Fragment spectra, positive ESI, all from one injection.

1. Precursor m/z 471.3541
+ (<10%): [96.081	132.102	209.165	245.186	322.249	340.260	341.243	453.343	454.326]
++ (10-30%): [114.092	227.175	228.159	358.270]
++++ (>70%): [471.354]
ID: Composition C24H47N4O5+; not identified further. Likely class: Fatty Acyls. Confidence 1.00. Retention 3.9 min.
Peak assignments: 96.081 C6H10N+ | 114.092 C6H12NO+ | 132.102 C6H14NO2+ | 209.165 C12H21N2O+ | 227.175 C12H23N2O2+ | 228.159 C12H22NO3+ | 245.186 C12H25N2O3+ | 322.249 C18H32N3O2+ (C6H15NO3 lost) | 340.260 C18H34N3O3+ (C6H13NO2 lost) | 358.270 C18H36N3O4+ (C6H11NO lost) | 453.343 C24H45N4O4+ (H2O lost) | 471.354 C24H47N4O5+ (precursor)

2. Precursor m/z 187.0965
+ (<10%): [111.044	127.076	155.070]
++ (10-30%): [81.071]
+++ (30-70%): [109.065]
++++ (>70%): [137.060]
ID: Ion C9H15O4+, likely [M+H]+ of C9H14O4; structure open. Confidence 0.97. Retention 4.5 min.
Peak assignments: 81.071 C6H9+ (C3H6O4 lost) | 109.065 C7H9O+ (C2H6O3 lost) | 111.044 C6H7O2+ (C3H8O2 lost) | 127.076 C7H11O2+ (C2H4O2 lost) | 137.060 C8H9O2+ (CH6O2 lost)

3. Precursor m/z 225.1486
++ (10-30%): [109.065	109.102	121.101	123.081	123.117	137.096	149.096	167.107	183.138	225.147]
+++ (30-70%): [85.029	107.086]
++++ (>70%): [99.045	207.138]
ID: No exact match. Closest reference: 7-methylidene-10-oxo-4-propan-2-ylundec-5-enoic acid, C=C(C=CC(CCC(=O)O)C(C)C)CCC(C)=O ([M+H]+ 253.1798), shifted by -28.0313 (-C2H4). Formula C13H20O3, [M+H]+. The link is tentative. Retention 5.1 min.
Peak assignments: 99.045 C5H7O2+ (C8H14O lost) | 107.086 C8H11+ (C5H10O3 lost) | 109.065 C7H9O+ (C6H12O2 lost) | 109.102 C8H13+ (C5H8O3 lost) | 123.081 C8H11O+ (C5H10O2 lost) | 137.096 C9H13O+ (C4H8O2 lost) | 149.096 C10H13O+ (C3H8O2 lost) | 167.107 C10H15O2+ (C3H6O lost) | 207.138 C13H19O2+ (H2O lost) | 225.147 C13H21O3+ (precursor)

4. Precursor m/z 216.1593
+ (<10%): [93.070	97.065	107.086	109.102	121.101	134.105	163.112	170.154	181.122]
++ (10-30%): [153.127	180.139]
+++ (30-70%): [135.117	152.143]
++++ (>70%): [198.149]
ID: Ion C11H22NO3+, likely [M+H]+ of C11H21NO3; structure open. Confidence 0.99. Retention 5.8 min.
Possible structures for C11H21NO3 [M+H]+ (probability): 11-amino-11-oxoundecanoic acid, NC(=O)CCCCCCCCCC(=O)O (in silico), p=0.19 | 11-amino-2-oxoundecanoic acid, NCCCCCCCCCC(=O)C(=O)O, p=0.03 | other, p=0.78
Peak assignments: 93.070 C7H9+ (C4H13NO3 lost) | 97.065 C6H9O+ (C5H13NO2 lost) | 107.086 C8H11+ (C3H11NO3 lost) | 109.102 C8H13+ (C3H9NO3 lost) | 135.117 C10H15+ (CH7NO3 lost) | 152.143 C10H18N+ (CH2O2 + H2O lost) | 153.127 C10H17O+ (CH5NO2 lost) | 163.112 C11H15O+ (2 H2O + NH3 lost) | 170.154 C10H20NO+ (CH2O2 lost) | 180.139 C11H18NO+ (2 H2O lost) | 181.122 C11H17O2+ (H2O + NH3 lost) | 198.149 C11H20NO2+ (H2O lost)

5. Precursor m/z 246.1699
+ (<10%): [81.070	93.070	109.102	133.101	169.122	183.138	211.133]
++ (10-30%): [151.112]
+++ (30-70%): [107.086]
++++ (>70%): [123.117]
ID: Composition C12H24NO4+; not identified further. Likely class: Prenol lipids. Confidence 1.00. Retention 5.8 min.
Peak assignments: 81.070 C6H9+ (C6H15NO4 lost) | 93.070 C7H9+ (C5H15NO4 lost) | 107.086 C8H11+ (C4H13NO4 lost) | 109.102 C8H13+ (C4H11NO4 lost) | 123.117 C9H15+ (C3H9NO4 lost) | 133.101 C10H13+ (C2H11NO4 lost) | 151.112 C10H15O+ (C2H9NO3 lost) | 169.122 C10H17O2+ (C2H7NO2 lost) | 183.138 C11H19O2+ (CH5NO2 lost) | 211.133 C12H19O3+ (H2O + NH3 lost)

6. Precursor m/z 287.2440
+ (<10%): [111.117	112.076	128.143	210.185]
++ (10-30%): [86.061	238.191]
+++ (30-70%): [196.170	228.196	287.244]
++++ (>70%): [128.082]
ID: Ion C14H31N4O2+, likely [M+H]+ of C14H30N4O2; structure open. Confidence 0.77. Retention 5.8 min.
Peak assignments: 86.061 C4H8NO+ | 111.117 C8H15+ (C6H16N4O2 lost) | 128.082 C5H10N3O+ (C9H21NO lost) | 128.143 C8H18N+ (C6H13N3O2 lost) | 196.170 C12H22NO+ (C2H9N3O lost) | 210.185 C13H24NO+ (CH7N3O lost) | 228.196 C13H26NO2+ (CH5N3 lost) | 287.244 C14H31N4O2+ (precursor)

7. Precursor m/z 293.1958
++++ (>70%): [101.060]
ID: Ion C14H29O6+, likely [M+H]+ of C14H28O6; structure open. Confidence 0.97. Retention 6.0 min.
Possible structures for C14H28O6 [M+H]+ (probability): CCC(=O)OCCOCCOCCOCCOC(C)C (in silico), p=0.05 | CC(=O)OCC(C)OCC(C)OCC(C)OCC(C)O (in silico), p=0.04 | CC(=O)OC(C)COC(C)COC(C)COC(C)CO (in silico), p=0.03 | other, p=0.88
Peak assignments: 101.060 C5H9O2+ (C9H20O4 lost)

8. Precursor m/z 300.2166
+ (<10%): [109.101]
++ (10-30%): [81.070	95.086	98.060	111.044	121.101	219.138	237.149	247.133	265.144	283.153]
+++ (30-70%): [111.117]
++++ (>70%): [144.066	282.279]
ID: Composition C16H30NO4+; not identified further. Confidence 0.97. Retention 6.8 min.
Peak assignments: 81.070 C6H9+ | 95.086 C7H11+ | 98.060 C5H8NO+ | 109.101 C8H13+ (C8H17NO4 lost) | 111.044 C6H7O2+ (C10H23NO2 lost) | 111.117 C8H15+ (C8H15NO4 lost) | 144.066 C6H10NO3+ (C10H20O lost) | 219.138 C14H19O2+ (C2H11NO2 lost) | 237.149 C14H21O3+ (C2H9NO lost)

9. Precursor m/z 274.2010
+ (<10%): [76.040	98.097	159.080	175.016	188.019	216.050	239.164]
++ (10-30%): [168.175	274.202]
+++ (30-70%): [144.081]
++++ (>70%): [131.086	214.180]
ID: Ion C14H28NO4+, likely [M+H]+ of C14H27NO4; structure open. Likely class: Carboxylic acids and derivatives. Confidence 0.98. Retention 7.1 min.
Peak assignments: 131.086 C10H11+ (C4H17NO4 lost) | 144.081 C10H10N+ (C4H18O4 lost) | 168.175 C11H22N+ (C3H6O4 lost) | 214.180 C12H24NO2+ (C2H4O2 lost) | 239.164 C14H23O3+ (H2O + NH3 lost) | 274.202 C14H28NO4+ (precursor)

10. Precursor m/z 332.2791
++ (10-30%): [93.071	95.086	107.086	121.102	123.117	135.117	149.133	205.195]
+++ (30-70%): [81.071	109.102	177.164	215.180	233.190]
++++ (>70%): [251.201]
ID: Ion C18H38NO4+, likely [M+NH4]+ of C18H34O4; structure open. Confidence 0.96. Retention 7.3 min.
Peak assignments: 81.071 C6H9+ | 93.071 C7H9+ | 95.086 C7H11+ | 107.086 C8H11+ | 109.102 C8H13+ | 123.117 C9H15+ | 135.117 C10H15+ (C8H23NO4 lost) | 149.133 C11H17+ (C7H21NO4 lost) | 177.164 C13H21+ (C5H17NO4 lost) | 205.195 C15H25+ (C3H13NO4 lost) | 215.180 C16H23+ (C2H15NO4 lost) | 233.190 C16H25O+ (C2H13NO3 lost) | 251.201 C16H27O2+ (C2H11NO2 lost)

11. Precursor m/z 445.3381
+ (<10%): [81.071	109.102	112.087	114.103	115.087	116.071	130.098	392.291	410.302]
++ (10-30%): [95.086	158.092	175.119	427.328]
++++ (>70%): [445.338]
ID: Ion C22H45N4O5+, likely [M+H]+ of C22H44N4O5; structure open. Likely class: Carboxylic acids and derivatives. Confidence 0.99. Retention 7.4 min.
Peak assignments: 81.071 C6H9+ | 95.086 C7H11+ | 109.102 C8H13+ | 112.087 C5H10N3+ | 114.103 C5H12N3+ | 115.087 C5H11N2O+ | 116.071 C5H10NO2+ | 130.098 C5H12N3O+ | 158.092 C6H12N3O2+ | 175.119 C6H15N4O2+ | 410.302 C22H40N3O4+ (H2O + NH3 lost) | 427.328 C22H43N4O4+ (H2O lost) | 445.338 C22H45N4O5+ (precursor)

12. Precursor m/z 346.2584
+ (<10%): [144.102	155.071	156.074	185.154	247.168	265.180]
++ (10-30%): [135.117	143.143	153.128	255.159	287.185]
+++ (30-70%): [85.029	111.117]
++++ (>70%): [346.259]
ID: CAR 11:0;O, C18H35NO5, [M+H]+; acylcarnitine by its class-specific fragments. Retention 7.4 min.
Peak assignments: 85.029 C4H5O2+ | 111.117 C8H15+ | 135.117 C10H15+ | 143.143 C9H19O+ | 144.102 C7H14NO2+ | 153.128 C10H17O+ (C8H19NO4 lost) | 155.071 C8H11O3+ (C10H25NO2 lost) | 185.154 C11H21O2+ (C7H15NO3 lost) | 265.180 C16H25O3+ (C2H11NO2 lost) | 346.259 C18H36NO5+ (precursor)

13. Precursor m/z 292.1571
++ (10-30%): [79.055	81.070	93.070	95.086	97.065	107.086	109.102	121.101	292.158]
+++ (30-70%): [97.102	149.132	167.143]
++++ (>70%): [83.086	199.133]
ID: Composition C13H26NO4S+; not identified further. Confidence 1.00. Retention 7.4 min.
Peak assignments: 79.055 C6H7+ | 81.070 C6H9+ | 83.086 C6H11+ | 93.070 C7H9+ (C6H17NO4S lost) | 95.086 C7H11+ (C6H15NO4S lost) | 97.065 C6H9O+ (C7H17NO3S lost) | 97.102 C7H13+ (C6H13NO4S lost) | 107.086 C8H11+ (C5H15NO4S lost) | 109.102 C8H13+ (C5H13NO4S lost) | 149.132 C11H17+ (C2H9NO4S lost) | 167.143 C11H19O+ (C2H7NO3S lost) | 199.133 C11H19O3+ (C2H7NOS lost) | 292.158 C13H26NO4S+ (precursor)

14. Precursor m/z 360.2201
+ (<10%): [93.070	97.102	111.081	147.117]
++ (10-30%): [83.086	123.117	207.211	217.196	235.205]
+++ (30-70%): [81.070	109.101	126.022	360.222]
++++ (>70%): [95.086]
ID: Composition C18H34NO4S+; not identified further. Likely class: Fatty Acyls. Confidence 0.98. Retention 7.5 min.
Peak assignments: 81.070 C6H9+ | 83.086 C6H11+ | 93.070 C7H9+ | 95.086 C7H11+ | 97.102 C7H13+ | 109.101 C8H13+ | 111.081 C7H11O+ | 123.117 C9H15+ | 126.022 C2H8NO3S+ | 147.117 C11H15+ | 207.211 C15H27+ (C3H7NO4S lost) | 217.196 C16H25+ (C2H9NO4S lost) | 360.222 C18H34NO4S+ (precursor)

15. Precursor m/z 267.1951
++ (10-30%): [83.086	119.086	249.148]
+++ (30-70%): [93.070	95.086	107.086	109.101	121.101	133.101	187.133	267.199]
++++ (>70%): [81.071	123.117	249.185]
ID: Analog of 6-Oxocativic acid (CC1=CC(=O)C2C(C)(C)CCCC2(C)C1CCC(C)CC(=O)O); mass difference -54.0470, -C4H6. Formula C16H26O3, [M+H]+. The link is tentative. Retention 7.5 min.
Peak assignments: 81.071 C6H9+ (C10H18O3 lost) | 83.086 C6H11+ (C10H16O3 lost) | 93.070 C7H9+ (C9H18O3 lost) | 95.086 C7H11+ (C9H16O3 lost) | 107.086 C8H11+ (C8H16O3 lost) | 109.101 C8H13+ (C8H14O3 lost) | 119.086 C9H11+ (C7H16O3 lost) | 123.117 C9H15+ (C7H12O3 lost) | 133.101 C10H13+ (C6H14O3 lost) | 249.185 C16H25O2+ (H2O lost) | 267.199 C16H27O3+ (precursor)

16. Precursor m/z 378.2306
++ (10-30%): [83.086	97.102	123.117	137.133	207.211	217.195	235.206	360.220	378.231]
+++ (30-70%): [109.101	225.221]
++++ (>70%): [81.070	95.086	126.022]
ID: Ion C18H36NO5S+, likely [M+H]+ of C18H35NO5S; structure open. Likely class: Fatty Acyls. Confidence 0.93. Retention 7.5 min.
Peak assignments: 81.070 C6H9+ | 83.086 C6H11+ | 95.086 C7H11+ | 97.102 C7H13+ | 109.101 C8H13+ | 123.117 C9H15+ | 126.022 C2H8NO3S+ | 137.133 C10H17+ | 207.211 C15H27+ (C3H9NO5S lost) | 225.221 C15H29O+ (C3H7NO4S lost) | 235.206 C16H27O+ (C2H9NO4S lost) | 378.231 C18H36NO5S+ (precursor)

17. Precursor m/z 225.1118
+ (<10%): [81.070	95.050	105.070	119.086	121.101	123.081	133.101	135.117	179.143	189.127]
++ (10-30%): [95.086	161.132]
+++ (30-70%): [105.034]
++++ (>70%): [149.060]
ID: Ion C12H17O4+, likely [M+H]+ of C12H16O4; structure open. Likely class: Benzene and substituted derivatives. Confidence 0.95. Retention 7.7 min.
Possible structures for C12H16O4 [M+H]+ (probability): 2-(2-methoxyethoxy)ethyl benzoate, COCCOCCOC(=O)c1ccccc1, p=0.48 | other, p=0.52
Peak assignments: 81.070 C6H9+ (C6H8O4 lost) | 95.050 C6H7O+ (C6H10O3 lost) | 95.086 C7H11+ (C5H6O4 lost) | 105.034 C7H5O+ (C5H12O3 lost) | 105.070 C8H9+ (C4H8O4 lost) | 119.086 C9H11+ (C3H6O4 lost) | 123.081 C8H11O+ (C4H6O3 lost) | 133.101 C10H13+ (C2H4O4 lost) | 149.060 C9H9O2+ (C3H8O2 lost)

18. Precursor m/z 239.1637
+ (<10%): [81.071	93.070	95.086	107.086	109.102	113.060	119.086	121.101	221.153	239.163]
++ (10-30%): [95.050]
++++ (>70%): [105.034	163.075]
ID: Composition C14H23O3+; not identified further. Confidence 0.96. Retention 7.7 min.
Peak assignments: 81.071 C6H9+ (C8H14O3 lost) | 95.050 C6H7O+ (C8H16O2 lost) | 95.086 C7H11+ (C7H12O3 lost) | 105.034 C7H5O+ (C7H18O2 lost) | 113.060 C6H9O2+ (C8H14O lost) | 239.163 C14H23O3+ (precursor)

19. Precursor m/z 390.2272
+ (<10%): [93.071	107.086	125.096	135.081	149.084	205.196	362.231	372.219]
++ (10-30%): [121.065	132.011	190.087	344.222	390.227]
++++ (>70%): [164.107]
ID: Composition C22H32NO5+; not identified further. Confidence 0.99. Retention 7.8 min.
Peak assignments: 107.086 C8H11+ | 121.065 C8H9O+ | 125.096 C8H13O+ | 135.081 C9H11O+ | 164.107 C10H14NO+ | 190.087 C11H12NO2+ | 344.222 C21H30NO3+ (CH2O2 lost) | 390.227 C22H32NO5+ (precursor)

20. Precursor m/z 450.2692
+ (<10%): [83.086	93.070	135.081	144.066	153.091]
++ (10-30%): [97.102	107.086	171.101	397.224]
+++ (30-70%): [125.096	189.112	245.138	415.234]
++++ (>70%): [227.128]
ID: Composition C21H40NO9+; not identified further. Likely class: Glycerolipids. Confidence 1.00. Retention 7.9 min.
Peak assignments: 83.086 C6H11+ | 93.070 C7H9+ | 97.102 C7H13+ | 107.086 C8H11+ | 125.096 C8H13O+ | 135.081 C9H11O+ | 153.091 C9H13O2+ | 171.101 C9H15O3+ | 189.112 C9H17O4+ | 227.128 C12H19O4+ | 245.138 C12H21O5+ | 397.224 C21H33O7+ (2 H2O + NH3 lost) | 415.234 C21H35O8+ (H2O + NH3 lost)

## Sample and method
Source given for the study: environmental samples
Mass spectrometer: Q Exactive
Preparation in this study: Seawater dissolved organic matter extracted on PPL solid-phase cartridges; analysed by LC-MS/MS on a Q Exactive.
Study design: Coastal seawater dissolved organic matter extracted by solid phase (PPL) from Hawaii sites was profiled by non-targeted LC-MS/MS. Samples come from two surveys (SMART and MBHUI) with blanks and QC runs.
Extract: PPL solid phase extraction
Material: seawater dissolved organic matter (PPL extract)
Setting: coastal survey (MBHUI)
Study: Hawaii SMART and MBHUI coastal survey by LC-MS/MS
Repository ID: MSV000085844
